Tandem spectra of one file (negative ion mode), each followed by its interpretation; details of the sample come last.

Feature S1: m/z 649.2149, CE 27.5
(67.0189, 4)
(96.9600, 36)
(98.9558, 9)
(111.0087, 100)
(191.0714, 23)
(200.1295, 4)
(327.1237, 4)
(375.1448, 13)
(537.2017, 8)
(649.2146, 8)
Unknown.

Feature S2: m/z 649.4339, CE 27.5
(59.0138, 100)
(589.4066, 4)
No annotation.

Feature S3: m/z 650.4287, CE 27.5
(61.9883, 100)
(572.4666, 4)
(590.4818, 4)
Unknown.

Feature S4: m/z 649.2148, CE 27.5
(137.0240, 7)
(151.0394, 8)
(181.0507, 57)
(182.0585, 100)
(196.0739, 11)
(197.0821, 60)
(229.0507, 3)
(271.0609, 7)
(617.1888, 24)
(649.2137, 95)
Not annotated.

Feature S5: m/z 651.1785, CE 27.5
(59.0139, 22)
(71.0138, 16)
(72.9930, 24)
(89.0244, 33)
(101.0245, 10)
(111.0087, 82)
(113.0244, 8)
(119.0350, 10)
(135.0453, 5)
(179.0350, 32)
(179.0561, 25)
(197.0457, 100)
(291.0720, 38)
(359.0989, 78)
Ion formula probably C26H35O19-. Confidence 0.73.
Fragment ions: 59.0139: C2H3O2-; 71.0138: C3H3O2-; 72.9930: C2HO3-; 89.0244: C3H5O3-; 101.0245: C4H5O3-; 111.0087: C5H3O3-; 113.0244: C5H5O3-; 119.0350: C4H7O4-; 135.0453: C8H7O2-; 179.0350: C9H7O4-; 179.0561: C6H11O6-; 197.0457: C9H9O5-; 291.0720: C11H15O9-; 359.0989: C15H19O10-

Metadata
Study organism: Coptis chinensis
MS platform: Q Exactive
Data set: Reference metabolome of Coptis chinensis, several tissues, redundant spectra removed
